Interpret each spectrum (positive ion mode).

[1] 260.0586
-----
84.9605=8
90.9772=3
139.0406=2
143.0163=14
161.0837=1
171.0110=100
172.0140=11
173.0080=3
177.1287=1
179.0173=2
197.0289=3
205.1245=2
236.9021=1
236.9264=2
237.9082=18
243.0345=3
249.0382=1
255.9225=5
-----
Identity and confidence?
The ion is C10H14NO5S+. Likely class: Carboxylic acids and derivatives. (p = 0.99). Elutes at 0.9 min.
Peak assignments: 143.0163 C6H7O2S+ (loss of C4H7NO3) | 171.0110 C7H7O3S+ (loss of C3H7NO2)

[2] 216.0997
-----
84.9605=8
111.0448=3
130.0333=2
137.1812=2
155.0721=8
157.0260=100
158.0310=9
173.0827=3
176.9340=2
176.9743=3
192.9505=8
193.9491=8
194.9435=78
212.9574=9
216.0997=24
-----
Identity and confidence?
The ion is C11H15NNaO2+. This ion alone may not settle the call. (p = 0.97). Elutes at 1.0 min.
Peak assignments: 157.0260 C8H6NaO2+ (loss of C3H9N) | 216.0997 precursor

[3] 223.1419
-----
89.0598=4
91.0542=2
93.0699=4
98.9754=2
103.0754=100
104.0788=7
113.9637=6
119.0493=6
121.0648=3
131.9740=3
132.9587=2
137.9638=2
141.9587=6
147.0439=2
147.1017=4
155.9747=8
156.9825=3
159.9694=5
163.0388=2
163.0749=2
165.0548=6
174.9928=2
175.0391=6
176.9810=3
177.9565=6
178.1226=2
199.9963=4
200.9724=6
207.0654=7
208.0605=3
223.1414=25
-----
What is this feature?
The ion is C10H20N2NaO2+. This ion alone may not settle the call. (p = 0.96). Elutes at 1.9 min.
Peak assignments: 93.0699 C7H9+ (loss of C3H11N2NaO2) | 103.0754 C5H11O2+ (loss of C5H9N2Na) | 119.0493 C8H7O+ (loss of C2H13N2NaO) | 223.1414 precursor

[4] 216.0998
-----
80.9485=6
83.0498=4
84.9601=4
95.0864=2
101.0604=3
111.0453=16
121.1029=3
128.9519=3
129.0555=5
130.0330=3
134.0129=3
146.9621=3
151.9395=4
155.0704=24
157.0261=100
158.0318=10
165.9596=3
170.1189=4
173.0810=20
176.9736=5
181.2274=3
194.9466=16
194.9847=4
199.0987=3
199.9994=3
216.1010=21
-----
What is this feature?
The ion is C11H15NNaO2+. This ion alone may not settle the call. (p = 0.97). Elutes at 2.6 min.
Peak assignments: 155.0704 C9H10NNa+• | 157.0261 C8H6NaO2+ (loss of C3H9N) | 173.0810 C9H12NNaO+• | 216.1010 precursor

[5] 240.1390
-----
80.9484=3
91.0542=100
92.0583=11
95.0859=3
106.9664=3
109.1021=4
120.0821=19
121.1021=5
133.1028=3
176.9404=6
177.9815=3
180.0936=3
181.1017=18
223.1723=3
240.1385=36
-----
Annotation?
The ion is C16H18NO+. Likely class: Benzene and substituted derivatives. (p = 1.00). Elutes at 4.5 min.
Peak assignments: 91.0542 C7H7+ (loss of C9H11NO) | 109.1021 C8H13+ (loss of C8H5NO) | 121.1021 C9H13+ (loss of C7H5NO) | 181.1017 C14H13+ (loss of C2H5NO) | 240.1385 precursor

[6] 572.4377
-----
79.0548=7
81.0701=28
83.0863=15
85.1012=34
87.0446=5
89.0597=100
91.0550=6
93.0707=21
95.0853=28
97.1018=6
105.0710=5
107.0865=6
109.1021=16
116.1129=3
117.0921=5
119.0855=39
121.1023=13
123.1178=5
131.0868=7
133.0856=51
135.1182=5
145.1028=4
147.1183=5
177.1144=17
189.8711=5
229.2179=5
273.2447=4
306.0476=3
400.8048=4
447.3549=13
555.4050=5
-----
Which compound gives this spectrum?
Likely formula C28H58O10 ([M+NH4]+, ion C28H62NO10+). Likely class: Organooxygen compounds. (p = 0.92). Elutes at 5.2 min.
Peak assignments: 79.0548 C6H7+ | 81.0701 C6H9+ | 83.0863 C6H11+ | 85.1012 C6H13+ | 87.0446 C4H7O2+ | 89.0597 C4H9O2+ | 91.0550 C7H7+ | 93.0707 C7H9+ | 95.0853 C7H11+ | 97.1018 C7H13+ | 107.0865 C8H11+ | 109.1021 C8H13+ | 119.0855 C9H11+ | 123.1178 C9H15+ | 133.0856 C6H13O3+ | 177.1144 C11H15NO+•
Structure candidates for C28H58O10 [M+NH4]+, most likely first: 46% CCCCCCCCCCOCCOCCOCCOCCOCCOCCOCCOCCOCCO | 5% CC(C)CCCCCCCOCCOCCOCCOCCOCCOCCOCCOCCOCCO | 49% none of these

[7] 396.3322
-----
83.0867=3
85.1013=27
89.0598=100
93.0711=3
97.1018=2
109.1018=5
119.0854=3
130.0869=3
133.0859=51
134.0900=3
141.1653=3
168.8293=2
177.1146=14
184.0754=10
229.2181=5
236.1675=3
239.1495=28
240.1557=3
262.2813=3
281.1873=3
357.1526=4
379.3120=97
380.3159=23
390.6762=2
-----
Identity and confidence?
Likely formula C20H42O6 ([M+NH4]+, ion C20H46NO6+). Likely class: Organooxygen compounds. (p = 0.97). Elutes at 5.2 min.
Peak assignments: 85.1013 C6H13+ | 89.0598 C4H9O2+ | 109.1018 C8H13+ | 133.0859 C6H13O3+ | 239.1495 C10H23O6+ (loss of C10H23N)
Structure candidates for C20H42O6 [M+NH4]+, most likely first: 45% 2-[2-[2-[2-(2-decoxyethoxy)ethoxy]ethoxy]ethoxy]ethanol, CCCCCCCCCCOCCOCCOCCOCCOCCO | 7% CCCCCCC(C)CCOCCOCCOCCOCCOCCO | 6% CCC(C)CCCCCCOCCOCCOCCOCCOCCO | 5% CC(C)CCCC(C)CCOCCOCCOCCOCCOCCO | 3% CC(C)CCCCCCCOCCOCCOCCOCCOCCO | 34% none of these

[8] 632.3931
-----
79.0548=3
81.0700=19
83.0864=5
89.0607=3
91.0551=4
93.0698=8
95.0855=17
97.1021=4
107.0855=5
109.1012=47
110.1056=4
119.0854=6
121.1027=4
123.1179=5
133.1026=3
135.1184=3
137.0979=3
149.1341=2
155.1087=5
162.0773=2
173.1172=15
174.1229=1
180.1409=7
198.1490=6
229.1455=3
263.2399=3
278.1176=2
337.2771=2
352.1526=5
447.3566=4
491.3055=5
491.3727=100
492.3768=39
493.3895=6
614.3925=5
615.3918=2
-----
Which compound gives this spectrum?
The ion is C32H59NO9P+. Likely class: Glycerophospholipids. (p = 0.96). Elutes at 5.4 min.
Peak assignments: 81.0700 C6H9+ | 83.0864 C6H11+ | 93.0698 C7H9+ | 95.0855 C7H11+ | 107.0855 C8H11+ | 109.1012 C8H13+ | 119.0854 C9H11+ | 173.1172 C9H17O3+ | 198.1490 C11H20NO2+ | 352.1526 C14H27NO7P+ | 491.3727 C30H51O5+ (loss of C2H8NO4P) | 493.3895 C30H53O5+ (loss of C2H6NO4P)

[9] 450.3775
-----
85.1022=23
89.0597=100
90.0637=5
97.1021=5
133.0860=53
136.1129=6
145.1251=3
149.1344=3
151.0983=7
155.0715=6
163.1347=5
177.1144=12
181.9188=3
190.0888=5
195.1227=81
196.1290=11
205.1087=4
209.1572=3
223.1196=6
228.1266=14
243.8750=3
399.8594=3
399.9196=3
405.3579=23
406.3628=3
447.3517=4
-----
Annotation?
Likely formula C24H48O6 ([M+NH4]+, ion C24H52NO6+). (p = 0.92). Elutes at 5.9 min.
Peak assignments: 85.1022 C6H13+ | 97.1021 C7H13+ | 195.1227 C8H19O5+ | 405.3579 C23H49O5+ (loss of CH3NO)

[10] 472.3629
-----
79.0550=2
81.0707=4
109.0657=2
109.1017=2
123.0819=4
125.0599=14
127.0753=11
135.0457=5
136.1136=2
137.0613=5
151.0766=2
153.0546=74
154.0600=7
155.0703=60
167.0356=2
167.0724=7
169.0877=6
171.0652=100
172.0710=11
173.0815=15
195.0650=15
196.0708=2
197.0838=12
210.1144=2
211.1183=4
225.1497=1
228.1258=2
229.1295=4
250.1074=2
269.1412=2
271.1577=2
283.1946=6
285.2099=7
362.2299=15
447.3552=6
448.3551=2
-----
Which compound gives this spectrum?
The ion is C24H51NNaO6+. This ion alone may not settle the call. (p = 0.93). Elutes at 5.9 min.
Peak assignments: 81.0707 C6H9+ | 125.0599 C7H9O2+ | 127.0753 C7H11O2+ | 153.0546 C8H9O3+ | 155.0703 C8H11O3+ | 171.0652 C8H11O4+ | 173.0815 C8H13O4+

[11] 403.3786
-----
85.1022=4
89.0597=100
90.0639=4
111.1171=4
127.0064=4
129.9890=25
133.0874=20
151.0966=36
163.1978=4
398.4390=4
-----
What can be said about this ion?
Likely formula C24H50O4 ([M+H]+, ion C24H51O4+). Likely class: Organooxygen compounds. (p = 0.99). Elutes at 6.3 min.
Peak assignments: 85.1022 C6H13+ | 151.0966 C6H15O4+
Structure candidates for C24H50O4 [M+H]+, most likely first: 49% 2-[2-(2-octadecoxyethoxy)ethoxy]ethanol, CCCCCCCCCCCCCCCCCCOCCOCCOCCO | 51% none of these

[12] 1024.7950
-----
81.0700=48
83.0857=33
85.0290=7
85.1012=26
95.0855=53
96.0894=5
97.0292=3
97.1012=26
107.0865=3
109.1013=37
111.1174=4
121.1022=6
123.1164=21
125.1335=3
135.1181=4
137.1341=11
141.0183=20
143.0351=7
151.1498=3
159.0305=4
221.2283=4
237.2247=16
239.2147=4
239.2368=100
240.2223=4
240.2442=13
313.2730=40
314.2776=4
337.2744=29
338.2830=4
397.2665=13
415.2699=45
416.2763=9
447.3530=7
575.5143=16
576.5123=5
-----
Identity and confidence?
The ion is C59H110NO12+. (p = 0.91). Elutes at 6.6 min.
Peak assignments: 81.0700 C6H9+ | 83.0857 C6H11+ | 85.0290 C4H5O2+ | 85.1012 C6H13+ | 95.0855 C7H11+ | 97.1012 C7H13+ | 109.1013 C8H13+ | 111.1174 C8H15+ | 123.1164 C9H15+ | 141.0183 C6H5O4+ | 239.2368 C16H31O+ | 313.2730 C19H37O3+ | 337.2744 C21H37O3+ | 338.2830 C24H36N+ | 415.2699 C22H39O7+

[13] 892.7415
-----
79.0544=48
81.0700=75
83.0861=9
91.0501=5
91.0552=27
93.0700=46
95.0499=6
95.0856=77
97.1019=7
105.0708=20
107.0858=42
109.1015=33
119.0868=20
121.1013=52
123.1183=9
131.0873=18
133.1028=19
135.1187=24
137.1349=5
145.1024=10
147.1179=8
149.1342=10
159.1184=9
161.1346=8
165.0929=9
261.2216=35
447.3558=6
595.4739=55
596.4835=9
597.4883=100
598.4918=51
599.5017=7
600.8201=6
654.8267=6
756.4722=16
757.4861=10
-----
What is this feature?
[M+NH4]+ of TG 54:8, C57H94O6 (rule-based lipid annotation). Only the total of carbons and double bonds is known. Elutes at 6.9 min.
Peak assignments: 79.0544 C6H7+ | 81.0700 C6H9+ | 83.0861 C6H11+ | 91.0552 C7H7+ | 93.0700 C7H9+ | 95.0499 C6H7O+ | 95.0856 C7H11+ | 97.1019 C7H13+ | 105.0708 C8H9+ | 107.0858 C8H11+ | 109.1015 C8H13+ | 121.1013 C9H13+ | 261.2216 C18H29O+ | 595.4739 C39H63O4+ | 597.4883 C39H65O4+ | 599.5017 C39H67O4+

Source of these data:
Organism: Zea mays with Bacillus subtilis
Mass spectrometer: Q-Exactive
Preparation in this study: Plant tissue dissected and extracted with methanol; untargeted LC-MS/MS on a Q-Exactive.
Extract: methanol
Treatment: Bacillus subtilis inoculation
Material: corn plant tissue
Project: Corn-Bacillus Interaction V
